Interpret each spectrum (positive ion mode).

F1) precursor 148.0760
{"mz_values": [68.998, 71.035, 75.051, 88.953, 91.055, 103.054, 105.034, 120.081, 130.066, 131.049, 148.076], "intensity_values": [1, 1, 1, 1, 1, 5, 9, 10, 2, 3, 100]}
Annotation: The ion is C9H10NO+. (p = 1.00). It comes off at 2.5 min.
Fragment ions: 148.076: precursor; 131.049: C9H7O+; 130.066: C9H8N+; 120.081: C8H10N+; 105.034: C7H5O+; 103.054: C8H7+; 91.055: C7H7+

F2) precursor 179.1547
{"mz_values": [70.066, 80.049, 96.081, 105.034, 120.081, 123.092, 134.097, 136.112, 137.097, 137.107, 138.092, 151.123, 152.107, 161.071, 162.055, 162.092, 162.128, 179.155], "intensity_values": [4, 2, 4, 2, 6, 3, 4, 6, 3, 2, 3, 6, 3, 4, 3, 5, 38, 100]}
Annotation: C11H19N2+; most likely C11H18N2 as [M+H]+. No structure assigned. (p = 0.83). It comes off at 2.5 min.
Fragment ions: 179.155: precursor; 162.128: C11H16N+; 151.123: C9H15N2+; 137.107: C8H13N2+; 136.112: C9H14N+; 134.097: C9H12N+; 123.092: C7H11N2+; 120.081: C8H10N+; 96.081: C6H10N+; 80.049: C5H6N+; 70.066: C4H8N+

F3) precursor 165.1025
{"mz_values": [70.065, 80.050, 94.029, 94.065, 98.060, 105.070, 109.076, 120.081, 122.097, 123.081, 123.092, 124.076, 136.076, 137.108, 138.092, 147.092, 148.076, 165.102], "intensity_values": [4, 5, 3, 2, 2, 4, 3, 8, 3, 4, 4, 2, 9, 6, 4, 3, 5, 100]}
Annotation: The ion is C9H13N2O+. (p = 1.00). It comes off at 2.6 min.
Fragment ions: 165.102: precursor; 148.076: C9H10NO+; 147.092: C9H11N2+; 138.092: C8H12NO+; 137.108: C8H13N2+; 136.076: C8H10NO+; 124.076: C7H10NO+; 123.092: C7H11N2+; 123.081: C8H11O+; 122.097: C8H12N+; 120.081: C8H10N+; 109.076: C6H9N2+; 105.070: C8H9+; 98.060: C5H8NO+; 94.065: C6H8N+; 94.029: C5H4NO+; 80.050: C5H6N+; 70.065: C4H8N+

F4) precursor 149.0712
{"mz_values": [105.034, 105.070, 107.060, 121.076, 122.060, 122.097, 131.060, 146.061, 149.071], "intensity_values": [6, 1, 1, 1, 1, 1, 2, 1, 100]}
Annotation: The ion is C8H9N2O+. (p = 1.00). It comes off at 2.6 min.
Fragment ions: 149.071: precursor; 131.060: C8H7N2+; 122.060: C7H8NO+; 121.076: C7H9N2+; 107.060: C6H7N2+; 105.034: C7H5O+

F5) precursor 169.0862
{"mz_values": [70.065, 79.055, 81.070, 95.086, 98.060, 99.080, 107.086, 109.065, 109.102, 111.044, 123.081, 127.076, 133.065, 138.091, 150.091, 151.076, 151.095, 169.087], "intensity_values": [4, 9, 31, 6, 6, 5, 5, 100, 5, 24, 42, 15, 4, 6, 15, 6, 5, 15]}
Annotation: The ion is C9H13O3+. (p = 1.00). It comes off at 2.6 min.
Fragment ions: 169.087: precursor; 151.076: C9H11O2+; 133.065: C9H9O+; 127.076: C7H11O2+; 123.081: C8H11O+; 111.044: C6H7O2+; 109.065: C7H9O+; 107.086: C8H11+; 99.080: C6H11O+; 95.086: C7H11+; 81.070: C6H9+; 79.055: C6H7+

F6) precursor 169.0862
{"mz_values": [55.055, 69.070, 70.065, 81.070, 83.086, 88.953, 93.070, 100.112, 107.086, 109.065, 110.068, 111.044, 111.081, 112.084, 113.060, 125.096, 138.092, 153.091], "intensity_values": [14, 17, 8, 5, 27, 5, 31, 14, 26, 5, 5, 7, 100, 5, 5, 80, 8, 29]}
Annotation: The ion is C9H13O3+. (p = 1.00). It comes off at 2.6 min.
Fragment ions: 125.096: C8H13O+; 113.060: C6H9O2+; 111.081: C7H11O+; 111.044: C6H7O2+; 109.065: C7H9O+; 107.086: C8H11+; 93.070: C7H9+; 83.086: C6H11+; 81.070: C6H9+; 69.070: C5H9+; 55.055: C4H7+

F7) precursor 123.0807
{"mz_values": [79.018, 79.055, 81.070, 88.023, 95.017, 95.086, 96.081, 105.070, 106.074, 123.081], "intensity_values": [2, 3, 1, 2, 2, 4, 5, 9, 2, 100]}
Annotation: The ion is C8H11O+. (p = 0.99). It comes off at 2.6 min.
Fragment ions: 123.081: precursor; 105.070: C8H9+; 95.086: C7H11+; 81.070: C6H9+; 79.055: C6H7+; 79.018: C5H3O+
Possible structures for C8H10O [M+H]+ (probability): 2-(3-methylcyclopent-2-en-1-ylidene)acetaldehyde, CC1=CC(=CC=O)CC1 0.07; octa-2,4,7-trienal, C=CCC=CC=CC=O 0.05; something else 0.88

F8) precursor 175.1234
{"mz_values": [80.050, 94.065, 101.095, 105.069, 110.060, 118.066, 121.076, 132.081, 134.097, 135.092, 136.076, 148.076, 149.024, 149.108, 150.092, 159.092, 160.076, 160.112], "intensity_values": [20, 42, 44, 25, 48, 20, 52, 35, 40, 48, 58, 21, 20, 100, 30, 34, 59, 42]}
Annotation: The ion is C11H15N2+. (p = 0.91). It comes off at 2.6 min.
Fragment ions: 159.092: C10H11N2+; 149.108: C9H13N2+; 135.092: C8H11N2+; 134.097: C9H12N+; 132.081: C9H10N+; 121.076: C7H9N2+; 118.066: C8H8N+; 105.069: C8H9+; 94.065: C6H8N+; 80.050: C5H6N+

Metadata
Organism: Homo sapiens
Instrument: Q Exactive
Sample: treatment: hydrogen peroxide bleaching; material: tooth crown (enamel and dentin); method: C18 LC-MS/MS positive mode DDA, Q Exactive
Title: phase 3 300 human teeth samples
Repository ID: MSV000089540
